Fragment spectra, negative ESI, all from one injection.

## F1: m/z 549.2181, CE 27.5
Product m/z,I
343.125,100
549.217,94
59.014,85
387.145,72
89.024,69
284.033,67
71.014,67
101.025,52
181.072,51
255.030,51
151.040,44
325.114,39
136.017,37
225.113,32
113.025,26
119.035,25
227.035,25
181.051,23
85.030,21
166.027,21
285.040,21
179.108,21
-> Ion formula C24H37O14-; adduct and structure open. (p = 0.97).
Peak formulas, by exact mass: 549.217 C24H37O14- (precursor); 387.145 C21H23O7-; 343.125 C12H23O11-; 325.114 C12H21O10-; 285.040 C15H9O6-; 284.033 C15H8O6-•; 227.035 C13H7O4-; 225.113 C12H17O4-; 181.072 C6H13O6-; 181.051 C9H9O4-; 179.108 C11H15O2-; 166.027 C8H6O4-•; 151.040 C8H7O3-; 136.017 C7H4O3-•; 119.035 C4H7O4-; 113.025 C5H5O3-; 101.025 C4H5O3-; 89.024 C3H5O3-; 85.030 C4H5O2-; 71.014 C3H3O2-; 59.014 C2H3O2-

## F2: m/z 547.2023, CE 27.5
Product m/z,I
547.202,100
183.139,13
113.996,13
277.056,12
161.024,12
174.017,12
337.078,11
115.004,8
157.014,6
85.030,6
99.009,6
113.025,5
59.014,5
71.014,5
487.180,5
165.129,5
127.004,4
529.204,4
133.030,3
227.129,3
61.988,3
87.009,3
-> Ion formula C24H35O14-; adduct and structure open. (p = 0.96).
Peak formulas, by exact mass: 547.202 C24H35O14- (precursor); 337.078 C12H17O11-; 277.056 C10H13O9-; 227.129 C12H19O4-; 183.139 C11H19O2-; 174.017 C6H6O6-•; 165.129 C11H17O-; 161.024 C9H5O3-; 157.014 C6H5O5-; 133.030 C8H5O2-; 127.004 C5H3O4-; 115.004 C4H3O4-; 113.996 C4H2O4-•; 113.025 C5H5O3-; 99.009 C4H3O3-; 87.009 C3H3O3-; 85.030 C4H5O2-; 71.014 C3H3O2-; 59.014 C2H3O2-

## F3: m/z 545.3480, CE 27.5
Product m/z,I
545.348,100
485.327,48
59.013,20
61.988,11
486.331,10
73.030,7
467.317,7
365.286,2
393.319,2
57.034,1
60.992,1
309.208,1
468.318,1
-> Ion formula C32H49O7-; adduct and structure open. (p = 1.00).
Peak formulas, by exact mass: 545.348 C32H49O7- (precursor); 485.327 C30H45O5- (loss of C2H4O2); 467.317 C30H43O4- (loss of C2H6O3); 365.286 C26H37O-; 73.030 C3H5O2-; 59.013 C2H3O2-

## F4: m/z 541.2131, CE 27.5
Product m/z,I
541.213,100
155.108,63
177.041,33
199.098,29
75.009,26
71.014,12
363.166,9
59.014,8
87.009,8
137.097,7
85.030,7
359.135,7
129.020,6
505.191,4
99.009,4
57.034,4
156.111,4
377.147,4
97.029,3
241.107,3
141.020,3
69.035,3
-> Likely formula C22H38O15 ([M-H]-, ion C22H37O15-). (p = 1.00).
Peak formulas, by exact mass: 541.213 C22H37O15- (precursor); 363.166 C16H27O9-; 359.135 C16H23O9-; 199.098 C10H15O4-; 177.041 C6H9O6-; 155.108 C9H15O2-; 141.020 C6H5O4-; 137.097 C9H13O-; 129.020 C5H5O4-; 99.009 C4H3O3-; 97.029 C5H5O2-; 87.009 C3H3O3-; 85.030 C4H5O2-; 75.009 C2H3O3-; 71.014 C3H3O2-; 69.035 C4H5O-; 59.014 C2H3O2-; 57.034 C3H5O-

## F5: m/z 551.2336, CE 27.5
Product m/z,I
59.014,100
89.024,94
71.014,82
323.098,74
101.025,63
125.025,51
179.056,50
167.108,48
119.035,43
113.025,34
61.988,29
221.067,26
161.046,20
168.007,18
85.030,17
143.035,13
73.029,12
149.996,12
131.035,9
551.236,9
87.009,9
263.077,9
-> Ion formula C24H39O14-; adduct and structure open. (p = 0.99).
Peak formulas, by exact mass: 551.236 C24H39O14- (precursor); 323.098 C12H19O10-; 263.077 C10H15O8-; 221.067 C8H13O7-; 179.056 C6H11O6-; 168.007 C7H4O5-•; 167.108 C10H15O2-; 161.046 C6H9O5-; 143.035 C6H7O4-; 131.035 C5H7O4-; 125.025 C6H5O3-; 119.035 C4H7O4-; 113.025 C5H5O3-; 101.025 C4H5O3-; 89.024 C3H5O3-; 87.009 C3H3O3-; 85.030 C4H5O2-; 73.029 C3H5O2-; 71.014 C3H3O2-; 59.014 C2H3O2-

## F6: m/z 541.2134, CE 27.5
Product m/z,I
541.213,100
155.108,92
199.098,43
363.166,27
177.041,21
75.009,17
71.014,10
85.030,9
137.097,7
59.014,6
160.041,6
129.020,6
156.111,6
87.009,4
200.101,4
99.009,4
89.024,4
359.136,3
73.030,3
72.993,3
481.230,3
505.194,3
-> Ion formula C22H37O15-; adduct and structure open. (p = 1.00).
Peak formulas, by exact mass: 541.213 C22H37O15- (precursor); 363.166 C16H27O9-; 199.098 C10H15O4-; 177.041 C6H9O6-; 155.108 C9H15O2-; 137.097 C9H13O-; 129.020 C5H5O4-; 99.009 C4H3O3-; 87.009 C3H3O3-; 85.030 C4H5O2-; 75.009 C2H3O3-; 71.014 C3H3O2-; 59.014 C2H3O2-

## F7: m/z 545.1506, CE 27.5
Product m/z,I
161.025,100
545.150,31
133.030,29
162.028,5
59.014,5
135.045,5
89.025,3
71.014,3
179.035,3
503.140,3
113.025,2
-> Likely formula C23H30O15 ([M-H]-, ion C23H29O15-). Class: Cinnamic acids and derivatives. (p = 0.99).
Peak formulas, by exact mass: 545.150 C23H29O15- (precursor); 161.025 C9H5O3-; 135.045 C8H7O2-; 133.030 C8H5O2-; 59.014 C2H3O2-

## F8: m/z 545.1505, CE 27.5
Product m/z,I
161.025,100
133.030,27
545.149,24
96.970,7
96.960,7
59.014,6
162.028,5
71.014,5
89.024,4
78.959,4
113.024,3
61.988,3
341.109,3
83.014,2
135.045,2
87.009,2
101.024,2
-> Likely formula C23H30O15 ([M-H]-, ion C23H29O15-). Class: Cinnamic acids and derivatives. (p = 0.98).
Peak formulas, by exact mass: 545.149 C23H29O15- (precursor); 161.025 C9H5O3-; 133.030 C8H5O2-; 71.014 C3H3O2-; 59.014 C2H3O2-

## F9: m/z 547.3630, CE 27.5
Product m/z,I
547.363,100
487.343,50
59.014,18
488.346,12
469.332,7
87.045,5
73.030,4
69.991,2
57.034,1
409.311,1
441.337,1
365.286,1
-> Ion formula C32H51O7-; adduct and structure open. Class: Prenol lipids. (p = 0.99).
Peak formulas, by exact mass: 547.363 C32H51O7- (precursor); 487.343 C30H47O5- (loss of C2H4O2); 469.332 C30H45O4- (loss of C2H6O3); 87.045 C4H7O2-; 73.030 C3H5O2-; 59.014 C2H3O2-

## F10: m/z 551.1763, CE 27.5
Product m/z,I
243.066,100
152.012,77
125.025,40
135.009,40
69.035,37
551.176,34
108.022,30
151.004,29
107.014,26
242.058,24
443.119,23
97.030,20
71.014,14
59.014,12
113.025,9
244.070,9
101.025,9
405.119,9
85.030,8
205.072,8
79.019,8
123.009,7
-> Likely formula C26H32O13 ([M-H]-, ion C26H31O13-). Class: Organooxygen compounds. (p = 0.97).
Peak formulas, by exact mass: 551.176 C26H31O13- (precursor); 443.119 C19H23O12-; 405.119 C20H21O9-; 243.066 C14H11O4-; 242.058 C14H10O4-•; 205.072 C8H13O6-; 152.012 C7H4O4-•; 125.025 C6H5O3-; 113.025 C5H5O3-; 108.022 C6H4O2-•; 101.025 C4H5O3-; 97.030 C5H5O2-; 85.030 C4H5O2-; 79.019 C5H3O-; 71.014 C3H3O2-; 69.035 C4H5O-; 59.014 C2H3O2-

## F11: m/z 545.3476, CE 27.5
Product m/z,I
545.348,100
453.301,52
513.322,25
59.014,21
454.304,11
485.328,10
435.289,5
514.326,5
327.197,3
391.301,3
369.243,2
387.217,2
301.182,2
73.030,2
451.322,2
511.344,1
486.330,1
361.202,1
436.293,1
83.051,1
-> Ion formula C32H49O7-; adduct and structure open. (p = 0.99).
Peak formulas, by exact mass: 545.348 C32H49O7- (precursor); 513.322 C31H45O6- (loss of CH4O); 485.328 C30H45O5- (loss of C2H4O2); 453.301 C29H41O4- (loss of C3H8O3); 435.289 C29H39O3-; 391.301 C28H39O-; 387.217 C23H31O5-; 369.243 C24H33O3-; 327.197 C21H27O3-; 59.014 C2H3O2-

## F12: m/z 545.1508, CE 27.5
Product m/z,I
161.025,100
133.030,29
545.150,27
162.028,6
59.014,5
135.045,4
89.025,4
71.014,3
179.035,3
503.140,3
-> Likely formula C23H30O15 ([M-H]-, ion C23H29O15-). Class: Cinnamic acids and derivatives. (p = 0.99).
Peak formulas, by exact mass: 545.150 C23H29O15- (precursor); 161.025 C9H5O3-; 135.045 C8H7O2-; 133.030 C8H5O2-; 59.014 C2H3O2-

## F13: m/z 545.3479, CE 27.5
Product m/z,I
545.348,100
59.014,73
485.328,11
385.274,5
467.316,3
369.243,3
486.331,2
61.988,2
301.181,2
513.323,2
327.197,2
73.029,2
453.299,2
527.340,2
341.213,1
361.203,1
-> Ion formula C32H49O7-; adduct and structure open. (p = 0.97).
Peak formulas, by exact mass: 545.348 C32H49O7- (precursor); 485.328 C30H45O5- (loss of C2H4O2); 467.316 C30H43O4- (loss of C2H6O3); 385.274 C25H37O3-; 59.014 C2H3O2-

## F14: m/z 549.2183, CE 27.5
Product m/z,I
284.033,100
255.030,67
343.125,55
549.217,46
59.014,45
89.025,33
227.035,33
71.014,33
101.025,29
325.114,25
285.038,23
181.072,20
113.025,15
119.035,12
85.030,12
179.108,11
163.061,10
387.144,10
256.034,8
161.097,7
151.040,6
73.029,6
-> Ion formula C24H37O14-; adduct and structure open. (p = 0.97).
Peak formulas, by exact mass: 549.217 C24H37O14- (precursor); 387.144 C21H23O7-; 343.125 C12H23O11-; 325.114 C12H21O10-; 284.033 C15H8O6-•; 227.035 C13H7O4-; 181.072 C6H13O6-; 179.108 C11H15O2-; 163.061 C6H11O5-; 161.097 C11H13O-; 151.040 C8H7O3-; 119.035 C4H7O4-; 113.025 C5H5O3-; 101.025 C4H5O3-; 89.025 C3H5O3-; 85.030 C4H5O2-; 73.029 C3H5O2-; 71.014 C3H3O2-; 59.014 C2H3O2-

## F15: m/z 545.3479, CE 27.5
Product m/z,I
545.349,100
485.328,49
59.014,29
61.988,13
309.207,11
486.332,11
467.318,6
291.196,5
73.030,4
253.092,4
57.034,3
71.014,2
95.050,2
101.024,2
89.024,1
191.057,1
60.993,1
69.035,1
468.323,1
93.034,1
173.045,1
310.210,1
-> Ion formula C32H49O7-; adduct and structure open. (p = 1.00).
Peak formulas, by exact mass: 545.349 C32H49O7- (precursor); 485.328 C30H45O5- (loss of C2H4O2); 467.318 C30H43O4- (loss of C2H6O3); 309.207 C18H29O4-; 291.196 C18H27O3-; 101.024 C4H5O3-; 95.050 C6H7O-; 73.030 C3H5O2-; 71.014 C3H3O2-; 59.014 C2H3O2-; 57.034 C3H5O-

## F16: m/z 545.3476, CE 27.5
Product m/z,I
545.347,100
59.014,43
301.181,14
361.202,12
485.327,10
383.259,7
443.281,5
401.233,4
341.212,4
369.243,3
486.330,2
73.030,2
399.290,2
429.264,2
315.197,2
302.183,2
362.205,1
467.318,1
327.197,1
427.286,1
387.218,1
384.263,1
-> Ion formula C32H49O7-; adduct and structure open. (p = 0.99).
Peak formulas, by exact mass: 545.347 C32H49O7- (precursor); 485.327 C30H45O5- (loss of C2H4O2); 443.281 C27H39O5-; 429.264 C26H37O5-; 401.233 C24H33O5-; 399.290 C26H39O3-; 383.259 C25H35O3-; 369.243 C24H33O3-; 361.202 C21H29O5-; 341.212 C22H29O3-; 315.197 C20H27O3-; 301.181 C19H25O3-; 73.030 C3H5O2-; 59.014 C2H3O2-

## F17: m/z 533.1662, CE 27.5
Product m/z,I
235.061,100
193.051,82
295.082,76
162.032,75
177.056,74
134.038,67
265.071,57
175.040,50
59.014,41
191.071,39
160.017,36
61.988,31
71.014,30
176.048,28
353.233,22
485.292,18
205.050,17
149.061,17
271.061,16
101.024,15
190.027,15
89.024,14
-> Ion formula C26H29O12-; adduct and structure open. (p = 1.00).
Peak formulas, by exact mass: 295.082 C14H15O7-; 271.061 C15H11O5-; 265.071 C13H13O6-; 235.061 C12H11O5-; 205.050 C11H9O4-; 193.051 C10H9O4-; 191.071 C11H11O3-; 190.027 C10H6O4-•; 177.056 C10H9O3-; 176.048 C10H8O3-•; 175.040 C10H7O3-; 162.032 C9H6O3-•; 149.061 C9H9O2-; 134.038 C8H6O2-•; 101.024 C4H5O3-; 89.024 C3H5O3-; 71.014 C3H3O2-; 59.014 C2H3O2-

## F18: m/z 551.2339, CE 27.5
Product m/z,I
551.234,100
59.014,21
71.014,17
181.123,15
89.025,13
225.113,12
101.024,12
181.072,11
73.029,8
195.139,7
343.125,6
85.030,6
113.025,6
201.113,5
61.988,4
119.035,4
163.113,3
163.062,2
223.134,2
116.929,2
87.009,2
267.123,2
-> Ion formula C24H39O14-; adduct and structure open. (p = 1.00).
Peak formulas, by exact mass: 551.234 C24H39O14- (precursor); 343.125 C12H23O11-; 267.123 C14H19O5-; 225.113 C12H17O4-; 223.134 C13H19O3-; 201.113 C10H17O4-; 195.139 C12H19O2-; 181.123 C11H17O2-; 181.072 C6H13O6-; 163.113 C11H15O-; 163.062 C6H11O5-; 119.035 C4H7O4-; 113.025 C5H5O3-; 101.024 C4H5O3-; 89.025 C3H5O3-; 87.009 C3H3O3-; 85.030 C4H5O2-; 73.029 C3H5O2-; 71.014 C3H3O2-; 59.014 C2H3O2-

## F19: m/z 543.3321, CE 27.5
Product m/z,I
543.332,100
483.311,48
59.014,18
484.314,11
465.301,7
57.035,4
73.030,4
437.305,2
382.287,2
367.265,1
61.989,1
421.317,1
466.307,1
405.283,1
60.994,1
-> Ion formula C32H47O7-; adduct and structure open. (p = 0.99).
Peak formulas, by exact mass: 543.332 C32H47O7- (precursor); 483.311 C30H43O5- (loss of C2H4O2); 465.301 C30H41O4- (loss of C2H6O3); 73.030 C3H5O2-; 59.014 C2H3O2-; 57.035 C3H5O-

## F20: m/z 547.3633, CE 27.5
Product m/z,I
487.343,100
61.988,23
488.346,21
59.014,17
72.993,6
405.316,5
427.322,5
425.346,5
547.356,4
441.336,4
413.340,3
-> Ion formula C32H51O7-; adduct and structure open. Class: Prenol lipids. (p = 0.99).
Peak formulas, by exact mass: 487.343 C30H47O5- (loss of C2H4O2); 427.322 C28H43O3-; 405.316 C29H41O-; 72.993 C2HO3-; 59.014 C2H3O2-

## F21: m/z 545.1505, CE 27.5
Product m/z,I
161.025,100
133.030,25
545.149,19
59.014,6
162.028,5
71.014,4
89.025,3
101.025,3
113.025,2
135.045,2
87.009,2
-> Likely formula C23H30O15 ([M-H]-, ion C23H29O15-). Class: Cinnamic acids and derivatives. (p = 0.99).
Peak formulas, by exact mass: 545.149 C23H29O15- (precursor); 161.025 C9H5O3-; 133.030 C8H5O2-; 59.014 C2H3O2-

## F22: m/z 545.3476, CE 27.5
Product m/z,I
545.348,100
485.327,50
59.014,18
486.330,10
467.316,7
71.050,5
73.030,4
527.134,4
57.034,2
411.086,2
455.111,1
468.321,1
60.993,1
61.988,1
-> Ion formula C32H49O7-; adduct and structure open. (p = 1.00).
Peak formulas, by exact mass: 545.348 C32H49O7- (precursor); 485.327 C30H45O5- (loss of C2H4O2); 467.316 C30H43O4- (loss of C2H6O3); 73.030 C3H5O2-; 71.050 C4H7O-; 59.014 C2H3O2-; 57.034 C3H5O-

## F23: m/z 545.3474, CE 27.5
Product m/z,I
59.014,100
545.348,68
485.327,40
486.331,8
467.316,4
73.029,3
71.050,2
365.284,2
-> Ion formula C32H49O7-; adduct and structure open. (p = 1.00).
Peak formulas, by exact mass: 545.348 C32H49O7- (precursor); 485.327 C30H45O5- (loss of C2H4O2); 467.316 C30H43O4- (loss of C2H6O3); 59.014 C2H3O2-

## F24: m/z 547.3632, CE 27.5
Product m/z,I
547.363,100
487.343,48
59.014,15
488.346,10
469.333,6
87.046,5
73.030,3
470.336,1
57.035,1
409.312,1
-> Ion formula C32H51O7-; adduct and structure open. Class: Prenol lipids. (p = 0.99).
Peak formulas, by exact mass: 547.363 C32H51O7- (precursor); 487.343 C30H47O5- (loss of C2H4O2); 469.333 C30H45O4- (loss of C2H6O3); 87.046 C4H7O2-; 73.030 C3H5O2-; 59.014 C2H3O2-

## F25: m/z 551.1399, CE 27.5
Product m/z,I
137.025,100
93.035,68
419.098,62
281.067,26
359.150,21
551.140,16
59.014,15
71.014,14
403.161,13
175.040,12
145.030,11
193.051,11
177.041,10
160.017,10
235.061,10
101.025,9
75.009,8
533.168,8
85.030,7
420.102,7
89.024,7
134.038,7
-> Likely formula C25H28O14 ([M-H]-, ion C25H27O14-). (p = 0.99).
Peak formulas, by exact mass: 551.140 C25H27O14- (precursor); 419.098 C20H19O10-; 359.150 C20H23O6-; 281.067 C13H13O7-; 235.061 C12H11O5-; 193.051 C10H9O4-; 177.041 C6H9O6-; 175.040 C10H7O3-; 145.030 C9H5O2-; 137.025 C7H5O3-; 101.025 C4H5O3-; 93.035 C6H5O-; 89.024 C3H5O3-; 85.030 C4H5O2-; 75.009 C2H3O3-; 71.014 C3H3O2-; 59.014 C2H3O2-
